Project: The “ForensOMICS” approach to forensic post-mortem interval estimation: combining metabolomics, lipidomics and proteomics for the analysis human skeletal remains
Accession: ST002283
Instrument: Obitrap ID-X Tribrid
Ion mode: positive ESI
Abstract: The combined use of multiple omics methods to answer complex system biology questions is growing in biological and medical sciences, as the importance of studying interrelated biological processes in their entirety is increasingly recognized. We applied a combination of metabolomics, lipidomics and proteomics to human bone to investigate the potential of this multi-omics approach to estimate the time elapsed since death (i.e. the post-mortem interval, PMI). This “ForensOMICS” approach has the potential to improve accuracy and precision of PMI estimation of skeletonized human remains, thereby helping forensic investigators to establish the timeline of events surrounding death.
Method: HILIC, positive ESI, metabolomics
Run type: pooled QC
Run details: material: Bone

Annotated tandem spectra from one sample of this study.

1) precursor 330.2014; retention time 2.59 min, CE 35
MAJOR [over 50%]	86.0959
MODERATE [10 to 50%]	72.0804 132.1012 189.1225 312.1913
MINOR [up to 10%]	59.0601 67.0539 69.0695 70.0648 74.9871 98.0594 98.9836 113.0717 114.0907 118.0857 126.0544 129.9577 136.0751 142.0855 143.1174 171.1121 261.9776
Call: Ion C15H28N3O5+, likely [M+H]+ of C15H27N3O5; structure open. (p = 0.97).
Fragment ions: 189.1225 C8H17N2O3+; 171.1121 C8H15N2O2+; 143.1174 C7H15N2O+; 142.0855 C7H12NO2+; 132.1012 C6H14NO2+; 114.0907 C6H12NO+; 86.0959 C5H12N+; 72.0804 C4H10N+; 69.0695 C5H9+; 59.0601 C2H7N2+

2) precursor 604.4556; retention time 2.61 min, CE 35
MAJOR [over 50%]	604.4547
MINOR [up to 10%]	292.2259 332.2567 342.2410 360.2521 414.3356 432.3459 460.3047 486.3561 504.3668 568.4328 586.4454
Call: Tentative composition C36H62NO6+. Another ion of the same compound would help confirm this. (p = 0.62).
Fragment ions: 604.4547 precursor; 586.4454 C36H60NO5+ (loss of H2O); 568.4328 C36H58NO4+ (loss of 2 H2O); 504.3668 C30H50NO5+; 486.3561 C30H48NO4+; 460.3047 C27H42NO5+; 432.3459 C27H46NO3+; 414.3356 C27H44NO2+; 360.2521 C22H34NO3+; 342.2410 C22H32NO2+; 332.2567 C21H34NO2+; 292.2259 C18H30NO2+

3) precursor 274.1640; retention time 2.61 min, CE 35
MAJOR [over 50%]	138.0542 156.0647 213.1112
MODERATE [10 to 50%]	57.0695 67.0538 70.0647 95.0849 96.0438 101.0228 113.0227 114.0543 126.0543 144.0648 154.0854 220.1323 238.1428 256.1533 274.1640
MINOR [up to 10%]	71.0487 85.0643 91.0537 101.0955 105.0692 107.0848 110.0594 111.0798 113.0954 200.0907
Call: The ion is C13H24NO5+. (p = 0.92).
Fragment ions: 274.1640 precursor; 256.1533 C13H22NO4+ (loss of H2O); 238.1428 C13H20NO3+ (loss of 2 H2O); 220.1323 C13H18NO2+ (loss of 3 H2O); 213.1112 C11H17O4+ (loss of C2H7NO); 200.0907 C9H14NO4+ (loss of C4H10O); 156.0647 C7H10NO3+; 154.0854 C8H12NO2+; 144.0648 C6H10NO3+; 138.0542 C7H8NO2+; 126.0543 C6H8NO2+; 114.0543 C5H8NO2+; 113.0954 C7H13O+; 113.0227 C5H5O3+; 111.0798 C7H11O+; 110.0594 C6H8NO+; 107.0848 C8H11+; 105.0692 C8H9+; 101.0955 C6H13O+; 101.0228 C4H5O3+; 96.0438 C5H6NO+; 95.0849 C7H11+; 91.0537 C7H7+; 85.0643 C5H9O+; 71.0487 C4H7O+; 70.0647 C4H8N+; 67.0538 C5H7+; 57.0695 C4H9+

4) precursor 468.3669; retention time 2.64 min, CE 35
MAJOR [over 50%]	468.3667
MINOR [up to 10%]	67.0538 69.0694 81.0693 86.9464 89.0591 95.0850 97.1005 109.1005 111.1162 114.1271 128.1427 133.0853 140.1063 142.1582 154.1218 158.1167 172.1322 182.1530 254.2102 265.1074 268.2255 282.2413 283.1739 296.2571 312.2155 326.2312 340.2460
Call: Tentative composition C27H50NO5+. (p = 0.81).
Fragment ions: 468.3667 precursor; 340.2460 C19H34NO4+; 326.2312 C18H32NO4+; 312.2155 C17H30NO4+; 296.2571 C18H34NO2+; 282.2413 C17H32NO2+; 268.2255 C16H30NO2+; 254.2102 C15H28NO2+; 182.1530 C11H20NO+; 172.1322 C9H18NO2+; 158.1167 C8H16NO2+; 154.1218 C9H16NO+; 142.1582 C9H20N+; 140.1063 C8H14NO+; 128.1427 C8H18N+; 114.1271 C7H16N+; 111.1162 C8H15+; 109.1005 C8H13+; 97.1005 C7H13+; 95.0850 C7H11+; 81.0693 C6H9+; 69.0694 C5H9+; 67.0538 C5H7+

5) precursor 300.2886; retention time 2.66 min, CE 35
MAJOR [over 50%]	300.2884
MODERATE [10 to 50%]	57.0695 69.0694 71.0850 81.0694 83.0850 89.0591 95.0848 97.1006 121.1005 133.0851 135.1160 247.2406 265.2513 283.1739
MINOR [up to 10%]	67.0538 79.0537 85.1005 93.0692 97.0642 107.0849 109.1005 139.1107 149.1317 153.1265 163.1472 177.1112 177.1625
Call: The ion is C18H38NO2+. (p = 1.00).
Fragment ions: 300.2884 precursor; 265.2513 C18H33O+ (loss of H2O + NH3); 247.2406 C18H31+ (loss of 2 H2O + NH3); 163.1472 C12H19+; 153.1265 C10H17O+; 149.1317 C11H17+; 139.1107 C9H15O+; 135.1160 C10H15+; 121.1005 C9H13+; 109.1005 C8H13+; 107.0849 C8H11+; 97.1006 C7H13+; 97.0642 C6H9O+; 95.0848 C7H11+; 93.0692 C7H9+; 85.1005 C6H13+; 83.0850 C6H11+; 81.0694 C6H9+; 79.0537 C6H7+; 71.0850 C5H11+; 69.0694 C5H9+; 67.0538 C5H7+; 57.0695 C4H9+

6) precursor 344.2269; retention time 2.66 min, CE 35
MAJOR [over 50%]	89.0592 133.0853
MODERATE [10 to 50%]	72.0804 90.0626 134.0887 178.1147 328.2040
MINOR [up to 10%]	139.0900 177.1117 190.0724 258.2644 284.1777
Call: The ion is C14H34NO8+. (p = 1.00).
Fragment ions: 177.1117 C8H17O4+; 133.0853 C6H13O3+; 89.0592 C4H9O2+

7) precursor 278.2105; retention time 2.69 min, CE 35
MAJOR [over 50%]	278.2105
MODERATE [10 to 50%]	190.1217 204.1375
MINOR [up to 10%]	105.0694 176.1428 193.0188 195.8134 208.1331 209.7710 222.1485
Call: The ion is C17H28NO2+. (p = 0.98).
Fragment ions: 278.2105 precursor; 222.1485 C13H20NO2+ (loss of C4H8); 208.1331 C12H18NO2+ (loss of C5H10); 204.1375 C13H18NO+ (loss of C4H10O); 190.1217 C12H16NO+ (loss of C5H12O); 176.1428 C12H18N+; 105.0694 C8H9+

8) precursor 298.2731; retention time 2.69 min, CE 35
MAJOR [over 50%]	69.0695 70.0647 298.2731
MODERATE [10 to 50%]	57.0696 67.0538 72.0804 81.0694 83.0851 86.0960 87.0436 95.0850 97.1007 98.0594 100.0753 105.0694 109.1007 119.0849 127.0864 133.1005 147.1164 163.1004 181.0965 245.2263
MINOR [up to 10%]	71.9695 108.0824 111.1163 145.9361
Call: The ion is C18H36NO2+. Class: Fatty Acyls. (p = 1.00).
Fragment ions: 298.2731 precursor; 147.1164 C11H15+; 133.1005 C10H13+; 119.0849 C9H11+; 111.1163 C8H15+; 109.1007 C8H13+; 105.0694 C8H9+; 97.1007 C7H13+; 95.0850 C7H11+; 87.0436 C4H7O2+; 83.0851 C6H11+; 81.0694 C6H9+; 69.0695 C5H9+; 67.0538 C5H7+; 57.0696 C4H9+

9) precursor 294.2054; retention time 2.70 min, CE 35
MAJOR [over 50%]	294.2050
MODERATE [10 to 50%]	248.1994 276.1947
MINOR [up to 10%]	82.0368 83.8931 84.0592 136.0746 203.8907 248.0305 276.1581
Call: The ion is C17H28NO3+. (p = 0.99).
Fragment ions: 294.2050 precursor; 276.1947 C17H26NO2+ (loss of H2O); 248.1994 C16H26NO+ (loss of CH2O2); 136.0746 C8H10NO+

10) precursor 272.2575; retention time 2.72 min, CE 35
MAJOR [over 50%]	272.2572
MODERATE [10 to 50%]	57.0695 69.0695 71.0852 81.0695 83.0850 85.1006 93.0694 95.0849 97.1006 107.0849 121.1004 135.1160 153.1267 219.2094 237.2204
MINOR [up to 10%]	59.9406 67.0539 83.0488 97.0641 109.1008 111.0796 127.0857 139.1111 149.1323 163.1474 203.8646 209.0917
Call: The ion is C16H34NO2+. (p = 1.00).
Fragment ions: 272.2572 precursor; 237.2204 C16H29O+ (loss of H2O + NH3); 219.2094 C16H27+ (loss of 2 H2O + NH3); 149.1323 C11H17+; 139.1111 C9H15O+; 135.1160 C10H15+; 121.1004 C9H13+; 111.0796 C7H11O+; 109.1008 C8H13+; 107.0849 C8H11+; 97.1006 C7H13+; 97.0641 C6H9O+; 95.0849 C7H11+; 93.0694 C7H9+; 85.1006 C6H13+; 83.0850 C6H11+; 83.0488 C5H7O+; 81.0695 C6H9+; 71.0852 C5H11+; 69.0695 C5H9+; 67.0539 C5H7+; 57.0695 C4H9+

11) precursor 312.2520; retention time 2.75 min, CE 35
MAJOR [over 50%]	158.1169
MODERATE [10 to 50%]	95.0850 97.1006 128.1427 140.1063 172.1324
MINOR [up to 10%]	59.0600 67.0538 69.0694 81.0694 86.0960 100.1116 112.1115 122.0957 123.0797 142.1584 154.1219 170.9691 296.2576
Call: The ion is C18H34NO3+. (p = 0.99).
Fragment ions: 172.1324 C9H18NO2+; 158.1169 C8H16NO2+; 154.1219 C9H16NO+; 142.1584 C9H20N+; 140.1063 C8H14NO+; 128.1427 C8H18N+; 112.1115 C7H14N+; 97.1006 C7H13+; 95.0850 C7H11+; 69.0694 C5H9+

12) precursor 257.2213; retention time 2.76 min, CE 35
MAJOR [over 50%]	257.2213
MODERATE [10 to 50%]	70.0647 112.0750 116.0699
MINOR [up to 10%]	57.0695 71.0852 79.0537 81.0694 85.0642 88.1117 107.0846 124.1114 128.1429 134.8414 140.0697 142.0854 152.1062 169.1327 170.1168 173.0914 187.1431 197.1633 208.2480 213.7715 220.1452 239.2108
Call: Tentative composition C14H29N2O2+. (p = 0.62).
Fragment ions: 257.2213 precursor; 239.2108 C14H27N2O+ (loss of H2O); 197.1633 C11H21N2O+ (loss of C3H8O); 187.1431 C9H19N2O2+ (loss of C5H10); 170.1168 C9H16NO2+ (loss of C5H13N); 169.1327 C9H17N2O+ (loss of C5H12O); 142.0854 C7H12NO2+; 140.0697 C7H10NO2+; 128.1429 C8H18N+; 124.1114 C8H14N+; 116.0699 C5H10NO2+; 112.0750 C6H10NO+; 107.0846 C8H11+; 88.1117 C5H14N+; 85.0642 C5H9O+; 81.0694 C6H9+; 79.0537 C6H7+; 71.0852 C5H11+; 70.0647 C4H8N+; 57.0695 C4H9+

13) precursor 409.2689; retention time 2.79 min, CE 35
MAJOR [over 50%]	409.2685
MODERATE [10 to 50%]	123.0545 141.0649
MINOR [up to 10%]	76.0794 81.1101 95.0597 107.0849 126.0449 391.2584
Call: Tentative composition C22H37N2O5+. (p = 0.57).
Fragment ions: 409.2685 precursor; 391.2584 C22H35N2O4+ (loss of H2O); 141.0649 C6H9N2O2+; 123.0545 C6H7N2O+; 107.0849 C8H11+; 95.0597 C5H7N2+

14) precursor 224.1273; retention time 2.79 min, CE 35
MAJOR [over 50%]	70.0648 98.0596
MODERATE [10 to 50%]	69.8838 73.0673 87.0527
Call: The ion is C12H18NO3+. (p = 0.98).
Fragment ions: 98.0596 C5H8NO+; 70.0648 C4H8N+

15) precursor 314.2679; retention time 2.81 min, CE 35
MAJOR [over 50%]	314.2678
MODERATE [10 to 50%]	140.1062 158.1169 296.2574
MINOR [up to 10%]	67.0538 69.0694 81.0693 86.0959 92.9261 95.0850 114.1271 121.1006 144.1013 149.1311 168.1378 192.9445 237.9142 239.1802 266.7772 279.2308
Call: The ion is C18H36NO3+. (p = 0.99).
Fragment ions: 314.2678 precursor; 296.2574 C18H34NO2+ (loss of H2O); 279.2308 C18H31O2+ (loss of H2O + NH3); 168.1378 C10H18NO+; 158.1169 C8H16NO2+; 149.1311 C11H17+; 144.1013 C7H14NO2+; 140.1062 C8H14NO+; 121.1006 C9H13+; 114.1271 C7H16N+; 95.0850 C7H11+; 86.0959 C5H12N+; 81.0693 C6H9+; 69.0694 C5H9+; 67.0538 C5H7+

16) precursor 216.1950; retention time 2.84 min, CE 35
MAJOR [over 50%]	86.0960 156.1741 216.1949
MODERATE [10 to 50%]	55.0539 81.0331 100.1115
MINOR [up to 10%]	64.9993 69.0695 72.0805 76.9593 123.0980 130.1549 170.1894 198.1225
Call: Ion C12H26NO2+, likely [M+H]+ of C12H25NO2; structure open. (p = 0.95).
Fragment ions: 216.1949 precursor; 170.1894 C11H24N+ (loss of CH2O2); 156.1741 C10H22N+ (loss of C2H4O2); 100.1115 C6H14N+; 86.0960 C5H12N+; 81.0331 C5H5O+; 72.0805 C4H10N+; 69.0695 C5H9+; 55.0539 C4H7+

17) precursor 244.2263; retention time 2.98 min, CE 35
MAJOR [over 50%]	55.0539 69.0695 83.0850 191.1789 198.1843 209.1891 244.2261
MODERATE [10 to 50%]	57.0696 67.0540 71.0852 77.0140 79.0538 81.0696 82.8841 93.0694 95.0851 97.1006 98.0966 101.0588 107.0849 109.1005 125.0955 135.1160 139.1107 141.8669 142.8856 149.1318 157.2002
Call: The ion is C14H30NO2+. (p = 1.00).
Fragment ions: 244.2261 precursor; 209.1891 C14H25O+ (loss of H2O + NH3); 198.1843 C12H24NO+ (loss of C2H6O); 191.1789 C14H23+ (loss of 2 H2O + NH3); 149.1318 C11H17+ (loss of C3H13NO2); 125.0955 C8H13O+; 109.1005 C8H13+; 107.0849 C8H11+; 101.0588 C5H9O2+; 98.0966 C6H12N+; 97.1006 C7H13+; 95.0851 C7H11+; 93.0694 C7H9+; 83.0850 C6H11+; 81.0696 C6H9+; 79.0538 C6H7+; 71.0852 C5H11+; 69.0695 C5H9+; 67.0540 C5H7+; 57.0696 C4H9+; 55.0539 C4H7+

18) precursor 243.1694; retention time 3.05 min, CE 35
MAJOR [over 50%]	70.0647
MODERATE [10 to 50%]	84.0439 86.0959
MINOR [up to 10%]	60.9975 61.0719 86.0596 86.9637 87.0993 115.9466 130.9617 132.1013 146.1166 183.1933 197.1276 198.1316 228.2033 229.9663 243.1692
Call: Ion C12H23N2O3+, likely [M+H]+ of C12H22N2O3; structure open. (p = 0.94).
Fragment ions: 243.1692 precursor; 197.1276 C10H17N2O2+ (loss of C2H6O); 146.1166 C7H16NO2+ (loss of C5H7NO); 86.0959 C5H12N+; 84.0439 C4H6NO+; 70.0647 C4H8N+

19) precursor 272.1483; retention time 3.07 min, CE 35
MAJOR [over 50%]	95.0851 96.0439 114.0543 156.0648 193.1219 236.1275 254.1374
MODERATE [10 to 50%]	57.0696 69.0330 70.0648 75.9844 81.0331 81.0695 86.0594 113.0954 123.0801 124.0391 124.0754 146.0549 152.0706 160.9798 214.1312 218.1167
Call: Ion C13H22NO5+, likely [M+H]+ of C13H21NO5; structure open. (p = 0.95).
Fragment ions: 254.1374 C13H20NO4+ (loss of H2O); 236.1275 C13H18NO3+ (loss of 2 H2O); 218.1167 C13H16NO2+ (loss of 3 H2O); 193.1219 C12H17O2+ (loss of CH5NO3); 156.0648 C7H10NO3+; 152.0706 C8H10NO2+; 124.0754 C7H10NO+; 124.0391 C6H6NO2+; 123.0801 C8H11O+; 114.0543 C5H8NO2+; 113.0954 C7H13O+; 96.0439 C5H6NO+; 95.0851 C7H11+; 86.0594 C4H8NO+; 81.0695 C6H9+; 81.0331 C5H5O+; 70.0648 C4H8N+; 69.0330 C4H5O+; 57.0696 C4H9+

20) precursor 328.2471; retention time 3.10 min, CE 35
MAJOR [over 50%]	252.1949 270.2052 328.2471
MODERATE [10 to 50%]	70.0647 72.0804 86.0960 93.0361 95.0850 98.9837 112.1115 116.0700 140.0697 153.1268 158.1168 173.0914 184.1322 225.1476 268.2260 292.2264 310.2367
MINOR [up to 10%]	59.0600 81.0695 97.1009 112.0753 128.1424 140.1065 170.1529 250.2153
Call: Ion C18H34NO4+, likely [M+H]+ of C18H33NO4; structure open. (p = 0.74).
Fragment ions: 328.2471 precursor; 310.2367 C18H32NO3+ (loss of H2O); 292.2264 C18H30NO2+ (loss of 2 H2O); 270.2052 C15H28NO3+ (loss of C3H6O); 268.2260 C16H30NO2+ (loss of C2H4O2); 252.1949 C15H26NO2+ (loss of C3H8O2); 250.2153 C16H28NO+ (loss of C2H6O3); 225.1476 C13H21O3+; 184.1322 C10H18NO2+; 170.1529 C10H20NO+; 158.1168 C8H16NO2+; 153.1268 C10H17O+; 140.1065 C8H14NO+; 140.0697 C7H10NO2+; 128.1424 C8H18N+; 116.0700 C5H10NO2+; 112.1115 C7H14N+; 112.0753 C6H10NO+; 97.1009 C7H13+; 95.0850 C7H11+; 86.0960 C5H12N+; 81.0695 C6H9+; 72.0804 C4H10N+; 70.0647 C4H8N+
